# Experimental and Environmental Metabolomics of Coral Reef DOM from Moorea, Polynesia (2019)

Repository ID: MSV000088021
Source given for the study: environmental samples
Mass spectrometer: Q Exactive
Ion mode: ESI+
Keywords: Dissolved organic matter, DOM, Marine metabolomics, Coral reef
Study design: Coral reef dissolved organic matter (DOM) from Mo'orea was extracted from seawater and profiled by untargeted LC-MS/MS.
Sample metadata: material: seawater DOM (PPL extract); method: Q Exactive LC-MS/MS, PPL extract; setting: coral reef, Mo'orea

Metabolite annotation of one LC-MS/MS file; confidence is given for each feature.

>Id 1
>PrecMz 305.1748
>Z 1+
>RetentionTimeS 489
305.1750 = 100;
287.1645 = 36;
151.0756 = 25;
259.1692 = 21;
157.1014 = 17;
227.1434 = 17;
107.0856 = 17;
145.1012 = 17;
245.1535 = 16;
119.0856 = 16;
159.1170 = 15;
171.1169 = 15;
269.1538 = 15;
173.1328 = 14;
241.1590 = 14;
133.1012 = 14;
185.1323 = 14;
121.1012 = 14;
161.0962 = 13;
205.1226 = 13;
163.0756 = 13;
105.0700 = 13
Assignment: Composition C18H25O4+; not identified further.
Annotated peaks: 305.1750 C18H25O4+ precursor; 287.1645 C18H23O3+ (H2O lost); 269.1538 C18H21O2+ (2 H2O lost); 259.1692 C17H23O2+ (CH2O2 lost); 245.1535 C16H21O2+ (C2H4O2 lost); 241.1590 C17H21O+ (CH2O2 + H2O lost); 227.1434 C16H19O+ (C2H6O3 lost); 205.1226 C13H17O2+ (C5H8O2 lost); 185.1323 C14H17+ (C4H8O4 lost); 173.1328 C13H17+ (C5H8O4 lost); 171.1169 C13H15+ (C5H10O4 lost); 163.0756 C10H11O2+ (C8H14O2 lost); 161.0962 C11H13O+ (C7H12O3 lost); 159.1170 C12H15+ (C6H10O4 lost); 157.1014 C12H13+ (C6H12O4 lost); 151.0756 C9H11O2+ (C9H14O2 lost); 145.1012 C11H13+ (C7H12O4 lost); 133.1012 C10H13+ (C8H12O4 lost); 121.1012 C9H13+ (C9H12O4 lost); 119.0856 C9H11+ (C9H14O4 lost); 107.0856 C8H11+ (C10H14O4 lost); 105.0700 C8H9+

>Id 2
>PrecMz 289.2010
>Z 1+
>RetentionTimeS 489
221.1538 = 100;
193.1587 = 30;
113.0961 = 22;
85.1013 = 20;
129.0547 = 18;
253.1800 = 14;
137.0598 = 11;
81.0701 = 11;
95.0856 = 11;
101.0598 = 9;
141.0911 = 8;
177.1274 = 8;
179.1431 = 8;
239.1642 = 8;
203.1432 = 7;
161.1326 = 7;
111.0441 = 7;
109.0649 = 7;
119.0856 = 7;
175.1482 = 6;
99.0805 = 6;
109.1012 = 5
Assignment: C15H29O5+; most likely C15H28O5 as [M+H]+. No structure assigned.
Annotated peaks: 253.1800 C15H25O3+ (2 H2O lost); 239.1642 C14H23O3+ (CH6O2 lost); 221.1538 C14H21O2+ (CH8O3 lost); 203.1432 C14H19O+ (CH10O4 lost); 193.1587 C13H21O+ (C2H8O4 lost); 179.1431 C12H19O+ (C3H10O4 lost); 177.1274 C12H17O+ (C3H12O4 lost); 175.1482 C13H19+ (C2H10O5 lost); 161.1326 C12H17+ (C3H12O5 lost); 141.0911 C8H13O2+ (C7H16O3 lost); 137.0598 C8H9O2+ (C7H20O3 lost); 129.0547 C6H9O3+ (C9H20O2 lost); 119.0856 C9H11+ (C6H18O5 lost); 113.0961 C7H13O+ (C8H16O4 lost); 111.0441 C6H7O2+ (C9H22O3 lost); 109.1012 C8H13+ (C7H16O5 lost); 109.0649 C7H9O+ (C8H20O4 lost); 101.0598 C5H9O2+ (C10H20O3 lost); 99.0805 C6H11O+ (C9H18O4 lost); 95.0856 C7H11+ (C8H18O5 lost); 85.1013 C6H13+; 81.0701 C6H9+

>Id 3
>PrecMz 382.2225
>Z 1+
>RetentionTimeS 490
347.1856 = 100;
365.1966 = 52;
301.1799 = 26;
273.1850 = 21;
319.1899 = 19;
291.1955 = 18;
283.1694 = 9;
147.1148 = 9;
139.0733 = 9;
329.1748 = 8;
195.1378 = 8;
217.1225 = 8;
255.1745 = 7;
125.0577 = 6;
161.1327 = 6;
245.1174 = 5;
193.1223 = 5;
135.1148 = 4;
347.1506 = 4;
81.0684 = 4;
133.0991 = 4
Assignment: C20H32NO6+; most likely C20H28O6 as [M+NH4]+. No structure assigned.
Annotated peaks: 365.1966 C20H29O6+ (NH3 lost); 347.1856 C20H27O5+ (H2O + NH3 lost); 329.1748 C20H25O4+ (2 H2O + NH3 lost); 319.1899 C19H27O4+ (CH5NO2 lost); 301.1799 C19H25O3+ (CH7NO3 lost); 291.1955 C18H27O3+ (C2H5NO3 lost); 283.1694 C19H23O2+ (CH9NO4 lost); 273.1850 C18H25O2+ (C2H7NO4 lost); 255.1745 C18H23O+ (C2H9NO5 lost); 217.1225 C14H17O2+ (C6H15NO4 lost); 195.1378 C12H19O2+ (C8H13NO4 lost); 193.1223 C12H17O2+ (C8H15NO4 lost); 161.1327 C12H17+

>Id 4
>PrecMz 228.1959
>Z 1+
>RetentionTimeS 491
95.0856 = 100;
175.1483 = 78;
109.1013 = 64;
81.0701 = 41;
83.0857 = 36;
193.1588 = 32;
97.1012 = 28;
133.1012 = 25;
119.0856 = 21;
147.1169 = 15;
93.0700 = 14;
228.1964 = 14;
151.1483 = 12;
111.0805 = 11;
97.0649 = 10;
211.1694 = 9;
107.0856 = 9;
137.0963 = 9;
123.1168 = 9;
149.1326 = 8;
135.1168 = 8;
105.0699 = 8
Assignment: Composition C13H26NO2+; not identified further. Class: Fatty Acyls.
Annotated peaks: 228.1964 C13H26NO2+ precursor; 211.1694 C13H23O2+ (NH3 lost); 193.1588 C13H21O+ (H2O + NH3 lost); 175.1483 C13H19+ (2 H2O + NH3 lost); 151.1483 C11H19+ (C2H7NO2 lost); 149.1326 C11H17+ (C2H9NO2 lost); 147.1169 C11H15+ (C2H11NO2 lost); 135.1168 C10H15+ (C3H11NO2 lost); 133.1012 C10H13+ (C3H13NO2 lost); 123.1168 C9H15+ (C4H11NO2 lost); 119.0856 C9H11+ (C4H15NO2 lost); 111.0805 C7H11O+ (C6H15NO lost); 109.1013 C8H13+ (C5H13NO2 lost); 107.0856 C8H11+ (C5H15NO2 lost); 105.0699 C8H9+ (C5H17NO2 lost); 97.1012 C7H13+ (C6H13NO2 lost); 97.0649 C6H9O+ (C7H17NO lost); 95.0856 C7H11+ (C6H15NO2 lost); 93.0700 C7H9+ (C6H17NO2 lost); 83.0857 C6H11+ (C7H15NO2 lost); 81.0701 C6H9+ (C7H17NO2 lost)

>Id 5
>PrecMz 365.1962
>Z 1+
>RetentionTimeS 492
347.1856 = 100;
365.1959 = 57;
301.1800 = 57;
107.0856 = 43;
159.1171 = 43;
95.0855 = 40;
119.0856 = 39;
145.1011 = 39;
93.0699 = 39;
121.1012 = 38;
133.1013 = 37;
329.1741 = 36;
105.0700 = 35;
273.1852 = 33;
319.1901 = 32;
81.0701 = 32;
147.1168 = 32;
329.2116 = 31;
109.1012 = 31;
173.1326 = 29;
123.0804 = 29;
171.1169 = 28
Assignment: Composition C20H29O6+; not identified further. Possibly an in-source product of 3.
Annotated peaks: 365.1959 C20H29O6+ precursor; 347.1856 C20H27O5+ (H2O lost); 329.1741 C20H25O4+ (2 H2O lost); 319.1901 C19H27O4+ (CH2O2 lost); 301.1800 C19H25O3+ (CH2O2 + H2O lost); 273.1852 C18H25O2+ (C2H4O4 lost); 173.1326 C13H17+ (C7H12O6 lost); 171.1169 C13H15+ (C7H14O6 lost); 159.1171 C12H15+; 147.1168 C11H15+; 145.1011 C11H13+; 133.1013 C10H13+; 123.0804 C8H11O+; 121.1012 C9H13+; 119.0856 C9H11+; 109.1012 C8H13+; 107.0856 C8H11+; 105.0700 C8H9+; 95.0855 C7H11+; 93.0699 C7H9+; 81.0701 C6H9+

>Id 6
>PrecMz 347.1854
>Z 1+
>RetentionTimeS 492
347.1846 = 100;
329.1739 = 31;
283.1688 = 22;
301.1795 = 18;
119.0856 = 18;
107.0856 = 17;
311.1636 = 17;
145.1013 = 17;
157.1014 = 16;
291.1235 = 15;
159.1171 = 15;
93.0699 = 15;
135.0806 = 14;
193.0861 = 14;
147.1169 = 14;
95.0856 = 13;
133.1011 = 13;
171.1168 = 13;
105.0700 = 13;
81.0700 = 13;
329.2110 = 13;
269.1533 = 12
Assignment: Composition C20H27O5+; not identified further.
Annotated peaks: 347.1846 C20H27O5+ precursor; 329.1739 C20H25O4+ (H2O lost); 311.1636 C20H23O3+ (2 H2O lost); 301.1795 C19H25O3+ (CH2O2 lost); 291.1235 C16H19O5+ (C4H8 lost); 283.1688 C19H23O2+ (CH2O2 + H2O lost); 269.1533 C18H21O2+ (C2H6O3 lost); 193.0861 C11H13O3+ (C9H14O2 lost); 171.1168 C13H15+ (C7H12O5 lost); 159.1171 C12H15+ (C8H12O5 lost); 157.1014 C12H13+ (C8H14O5 lost); 147.1169 C11H15+; 145.1013 C11H13+; 135.0806 C9H11O+; 133.1011 C10H13+; 119.0856 C9H11+; 107.0856 C8H11+; 105.0700 C8H9+; 95.0856 C7H11+; 93.0699 C7H9+; 81.0700 C6H9+
Possible structures (probability): Amarolide, CC1CC(O)C(=O)C2(C)C1CC1OC(=O)CC3C(C)C(=O)C(O)C2C13C as [M+H-H2O]+ 14%; CC1=CC(=O)C(O)C2(C)C1CC1OC(=O)CC3C(C)C(=O)CC2C13C as [M+H]+ (in silico) 3%; other 83%

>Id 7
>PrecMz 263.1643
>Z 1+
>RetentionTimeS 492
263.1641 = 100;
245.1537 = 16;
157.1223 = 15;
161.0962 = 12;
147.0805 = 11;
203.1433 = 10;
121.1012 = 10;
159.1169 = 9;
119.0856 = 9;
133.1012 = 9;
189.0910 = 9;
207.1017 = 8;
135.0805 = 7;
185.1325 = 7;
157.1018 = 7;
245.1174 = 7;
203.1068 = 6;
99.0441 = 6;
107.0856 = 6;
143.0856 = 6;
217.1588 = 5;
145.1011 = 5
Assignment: Level 3: related to the [M+H]+ ion of Damsin, C=C1C(=O)OC2C1CCC(C)C1CCC(=O)C12C, with +CH2 (+14.0157 Da). So [M+H]+ of C16H22O3. The link is tentative.
Annotated peaks: 263.1641 C16H23O3+ precursor; 245.1537 C16H21O2+ (H2O lost); 217.1588 C15H21O+ (CH2O2 lost); 203.1433 C14H19O+ (C2H4O2 lost); 203.1068 C13H15O2+ (C3H8O lost); 189.0910 C12H13O2+ (C4H10O lost); 185.1325 C14H17+ (C2H6O3 lost); 161.0962 C11H13O+ (C5H10O2 lost); 159.1169 C12H15+ (C4H8O3 lost); 157.1018 C12H13+ (C4H10O3 lost); 147.0805 C10H11O+ (C6H12O2 lost); 145.1011 C11H13+ (C5H10O3 lost); 143.0856 C11H11+ (C5H12O3 lost); 135.0805 C9H11O+ (C7H12O2 lost); 133.1012 C10H13+ (C6H10O3 lost); 121.1012 C9H13+ (C7H10O3 lost); 119.0856 C9H11+ (C7H12O3 lost); 107.0856 C8H11+ (C8H12O3 lost)

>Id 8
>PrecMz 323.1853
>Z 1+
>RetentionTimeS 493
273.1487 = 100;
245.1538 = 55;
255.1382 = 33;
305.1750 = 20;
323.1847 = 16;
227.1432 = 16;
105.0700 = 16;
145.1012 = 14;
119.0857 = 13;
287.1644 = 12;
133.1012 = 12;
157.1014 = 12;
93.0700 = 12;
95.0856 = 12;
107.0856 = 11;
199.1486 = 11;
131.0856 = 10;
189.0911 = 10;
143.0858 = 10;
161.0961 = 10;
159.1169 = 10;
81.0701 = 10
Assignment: C18H27O5+; most likely C18H26O5 as [M+H]+. No structure assigned.
Annotated peaks: 323.1847 C18H27O5+ precursor; 305.1750 C18H25O4+ (H2O lost); 287.1644 C18H23O3+ (2 H2O lost); 273.1487 C17H21O3+ (CH6O2 lost); 255.1382 C17H19O2+ (CH8O3 lost); 245.1538 C16H21O2+ (C2H6O3 lost); 227.1432 C16H19O+ (C2H8O4 lost); 199.1486 C15H19+ (C3H8O5 lost); 189.0911 C12H13O2+ (C6H14O3 lost); 161.0961 C11H13O+ (C7H14O4 lost); 159.1169 C12H15+ (C6H12O5 lost); 157.1014 C12H13+ (C6H14O5 lost); 145.1012 C11H13+ (C7H14O5 lost); 143.0858 C11H11+ (C7H16O5 lost); 133.1012 C10H13+ (C8H14O5 lost); 131.0856 C10H11+ (C8H16O5 lost); 119.0857 C9H11+; 107.0856 C8H11+; 105.0700 C8H9+; 95.0856 C7H11+; 93.0700 C7H9+; 81.0701 C6H9+
